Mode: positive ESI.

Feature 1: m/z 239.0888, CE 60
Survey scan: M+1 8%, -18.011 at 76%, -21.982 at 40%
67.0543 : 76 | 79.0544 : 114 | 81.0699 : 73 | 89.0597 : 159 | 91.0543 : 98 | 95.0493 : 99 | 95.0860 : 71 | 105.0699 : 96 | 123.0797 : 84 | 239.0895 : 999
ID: The ion is C10H16NaO5+. Another ion of the same compound would help confirm this. (p = 0.96). tR 295 s.
Peak formulas, by exact mass: 67.0543 C5H7+ | 79.0544 C6H7+ | 81.0699 C6H9+ | 89.0597 C4H9O2+ | 91.0543 C7H7+ | 95.0493 C6H7O+ | 95.0860 C7H11+ | 105.0699 C8H9+ | 123.0797 C8H11O+ | 239.0895 C10H16NaO5+ (precursor)

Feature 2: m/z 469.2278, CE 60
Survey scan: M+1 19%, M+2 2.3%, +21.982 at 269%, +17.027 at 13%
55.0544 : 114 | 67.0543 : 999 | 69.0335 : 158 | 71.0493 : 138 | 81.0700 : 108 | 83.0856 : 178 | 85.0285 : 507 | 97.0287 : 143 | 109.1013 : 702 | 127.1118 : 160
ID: The ion is C20H37O12+. (p = 0.99). tR 298 s.
Peak formulas, by exact mass: 55.0544 C4H7+ | 67.0543 C5H7+ | 69.0335 C4H5O+ | 71.0493 C4H7O+ | 81.0700 C6H9+ | 83.0856 C6H11+ | 85.0285 C4H5O2+ | 97.0287 C5H5O2+ | 109.1013 C8H13+ | 127.1118 C8H15O+

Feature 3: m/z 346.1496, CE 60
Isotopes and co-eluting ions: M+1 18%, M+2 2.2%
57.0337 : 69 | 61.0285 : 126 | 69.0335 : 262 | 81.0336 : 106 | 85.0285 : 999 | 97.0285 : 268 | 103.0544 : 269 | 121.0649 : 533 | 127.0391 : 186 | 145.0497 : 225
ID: Ion C15H24NO8+, likely [M+NH4]+ of C15H20O8; structure open. (p = 1.00). tR 269 s.
Candidates for C15H20O8 [M+NH4]+, with the chance of each: 3-phenyllactyl-glucose, O=C(OC1OC(CO)C(O)C(O)C1O)C(O)Cc1ccccc1 (0.14) | O=C(O)C(Cc1ccccc1)OC1OC(CO)C(O)C(O)C1O (in silico) (0.06) | O=C(O)C(COC1OC(CO)C(O)C(O)C1O)c1ccccc1 (0.03) | something else (0.77)
Peak formulas, by exact mass: 57.0337 C3H5O+ | 61.0285 C2H5O2+ | 69.0335 C4H5O+ | 81.0336 C5H5O+ | 85.0285 C4H5O2+ | 97.0285 C5H5O2+ | 103.0544 C8H7+ | 121.0649 C8H9O+ | 127.0391 C6H7O3+ | 145.0497 C6H9O4+

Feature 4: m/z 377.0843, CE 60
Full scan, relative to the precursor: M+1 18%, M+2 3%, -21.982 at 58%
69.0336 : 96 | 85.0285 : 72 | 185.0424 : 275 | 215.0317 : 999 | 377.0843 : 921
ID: Ion C16H18NaO9+, likely [M+Na]+ of C16H18O9; structure open. (p = 0.98). tR 282 s.
Peak formulas, by exact mass: 69.0336 C4H5O+ | 85.0285 C4H5O2+ | 185.0424 C6H10NaO5+ | 215.0317 C10H8NaO4+ | 377.0843 C16H18NaO9+ (precursor)

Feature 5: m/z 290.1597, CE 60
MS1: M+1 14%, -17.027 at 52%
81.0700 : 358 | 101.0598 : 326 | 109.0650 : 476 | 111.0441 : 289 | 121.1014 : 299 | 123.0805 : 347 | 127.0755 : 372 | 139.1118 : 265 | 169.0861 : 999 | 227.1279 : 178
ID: The ion is C13H24NO6+. (p = 0.99). tR 263 s.
Peak formulas, by exact mass: 81.0700 C6H9+ | 101.0598 C5H9O2+ | 109.0650 C7H9O+ | 111.0441 C6H7O2+ | 121.1014 C9H13+ | 123.0805 C8H11O+ | 127.0755 C7H11O2+ | 139.1118 C9H15O+ | 169.0861 C9H13O3+ | 227.1279 C12H19O4+ (CH5NO2 lost)

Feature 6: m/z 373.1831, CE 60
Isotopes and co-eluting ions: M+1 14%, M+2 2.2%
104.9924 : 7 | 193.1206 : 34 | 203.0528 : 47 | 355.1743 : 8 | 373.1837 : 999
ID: Ion C16H30NaO8+, likely [M+Na]+ of C16H30O8; structure open. (p = 0.99). tR 268 s.
Candidates for C16H30O8 [M+Na]+, with the chance of each: p-Menthane-1,7,8-triol 8-glucoside, CC(C)(OC1OC(CO)C(O)C(O)C1O)C1CCC(O)(CO)CC1 (0.04) | CC(=CCO)C(O)CCC(C)(C)OC1OC(CO)C(O)C(O)C1O (0.03) | C=CC(C)(CCC(O)C(C)(C)O)OC1OC(CO)C(O)C(O)C1O (0.03) | something else (0.90)
Peak formulas, by exact mass: 193.1206 C10H18NaO2+ | 203.0528 C6H12NaO6+ | 373.1837 C16H30NaO8+ (precursor)

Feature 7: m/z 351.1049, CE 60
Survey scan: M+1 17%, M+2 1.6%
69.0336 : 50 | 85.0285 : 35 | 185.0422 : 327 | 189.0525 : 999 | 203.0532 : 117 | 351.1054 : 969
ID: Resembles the [M+Na]+ spectrum of 3-[4-methoxy-2-[(2S,3R,4S,5S,6R)-3,4,5-trihydroxy-6-(hydroxymethyl)oxan-2-yl]oxyphenyl]prop-2-enoic acid (COc1ccc(C=CC(=O)O)c(OC2OC(CO)C(O)C(O)C2O)c1, m/z 379.1000); the precursor differs by -CO. 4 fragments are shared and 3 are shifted. Likely C15H20O8, observed as [M+Na]+. The scaffold is a hypothesis. tR 269 s.
Peak formulas, by exact mass: 69.0336 C4H5O+ | 85.0285 C4H5O2+ | 185.0422 C6H10NaO5+ | 189.0525 C9H10NaO3+ | 203.0532 C6H12NaO6+ | 351.1054 C15H20NaO8+ (precursor)

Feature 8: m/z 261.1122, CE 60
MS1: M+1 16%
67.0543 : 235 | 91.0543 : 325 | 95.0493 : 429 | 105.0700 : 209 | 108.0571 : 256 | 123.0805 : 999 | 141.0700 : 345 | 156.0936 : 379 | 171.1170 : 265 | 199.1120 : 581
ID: The ion is C15H17O4+. (p = 0.99). tR 275 s.
Peak formulas, by exact mass: 67.0543 C5H7+ | 91.0543 C7H7+ | 95.0493 C6H7O+ | 105.0700 C8H9+ | 108.0571 C7H8O+• | 123.0805 C8H11O+ | 141.0700 C11H9+ | 156.0936 C12H12+• | 171.1170 C13H15+ (C2H2O4 lost) | 199.1120 C14H15O+ (CH2O3 lost)

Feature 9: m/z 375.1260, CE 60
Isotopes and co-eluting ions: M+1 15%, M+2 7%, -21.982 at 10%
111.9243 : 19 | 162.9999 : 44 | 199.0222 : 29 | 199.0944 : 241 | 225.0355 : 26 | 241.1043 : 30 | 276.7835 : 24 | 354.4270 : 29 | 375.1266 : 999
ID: Ion C14H24NaO10+, likely [M+Na]+ of C14H24O10; structure open. (p = 0.97). tR 280 s.
Peak formulas, by exact mass: 199.0222 C6H8NaO6+ | 199.0944 C8H16NaO4+ | 241.1043 C10H18NaO5+ | 375.1266 C14H24NaO10+ (precursor)

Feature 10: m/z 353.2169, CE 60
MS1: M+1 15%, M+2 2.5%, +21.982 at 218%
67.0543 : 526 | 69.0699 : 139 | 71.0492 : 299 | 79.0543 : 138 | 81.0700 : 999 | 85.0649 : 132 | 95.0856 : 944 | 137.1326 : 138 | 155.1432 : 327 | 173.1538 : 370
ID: Ion C16H33O8+, likely [M+H]+ of C16H32O8; structure open. (p = 0.98). tR 286 s.
Peak formulas, by exact mass: 67.0543 C5H7+ | 69.0699 C5H9+ | 71.0492 C4H7O+ | 79.0543 C6H7+ | 81.0700 C6H9+ | 85.0649 C5H9O+ | 95.0856 C7H11+ | 137.1326 C10H17+ | 155.1432 C10H19O+ | 173.1538 C10H21O2+

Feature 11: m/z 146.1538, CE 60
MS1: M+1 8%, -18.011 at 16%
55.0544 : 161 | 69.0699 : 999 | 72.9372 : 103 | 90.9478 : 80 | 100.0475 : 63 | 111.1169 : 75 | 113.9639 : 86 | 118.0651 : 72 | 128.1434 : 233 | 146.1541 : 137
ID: Ion C8H20NO+, likely [M+H]+ of C8H19NO; structure open. (p = 0.96). tR 276 s.
Candidates for C8H19NO [M+H]+, with the chance of each: heptaminol, CC(N)CCCC(C)(C)O (0.35) | 8-aminooctan-2-ol, CC(O)CCCCCCN (0.21) | 8-aminooctan-3-ol, CCC(O)CCCCCN (0.14) | 4-aminooctan-2-ol, CCCCC(N)CC(C)O (0.03) | 1-aminooctan-4-ol, CCCCC(O)CCCN (0.03) | something else (0.24)
Peak formulas, by exact mass: 55.0544 C4H7+ (C4H13NO lost) | 69.0699 C5H9+ (C3H11NO lost) | 111.1169 C8H15+ (H2O + NH3 lost) | 128.1434 C8H18N+ (H2O lost) | 146.1541 C8H20NO+ (precursor)

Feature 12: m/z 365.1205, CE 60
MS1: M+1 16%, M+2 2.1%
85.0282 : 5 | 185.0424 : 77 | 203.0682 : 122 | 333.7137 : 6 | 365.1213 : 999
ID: Ion C16H22NaO8+, likely [M+Na]+ of C16H22O8; structure open. (p = 1.00). tR 257 s.
Peak formulas, by exact mass: 85.0282 C4H5O2+ | 185.0424 C6H10NaO5+ | 203.0682 C10H12NaO3+ | 365.1213 C16H22NaO8+ (precursor)

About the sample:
Organism or sample type: Cormus domestica
MS platform: Thermo Q Exactive Orbitrap
Study design: Fruits of Cormus domestica were analysed by metabolomics at three ripening stages after harvest to describe chemical composition and nutraceutical properties. Fruits from three trees were stored about 2 weeks per stage and sampled at T1, T2 and T3.
Preparation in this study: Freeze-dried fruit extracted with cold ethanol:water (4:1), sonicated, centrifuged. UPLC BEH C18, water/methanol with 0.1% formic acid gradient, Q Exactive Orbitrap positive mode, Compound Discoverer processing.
Method: positive mode, data-dependent top5 MS2
Material: fruit
Time: T2 (ripening stage 2)
Extract: ethanol:water 4:1
Dataset: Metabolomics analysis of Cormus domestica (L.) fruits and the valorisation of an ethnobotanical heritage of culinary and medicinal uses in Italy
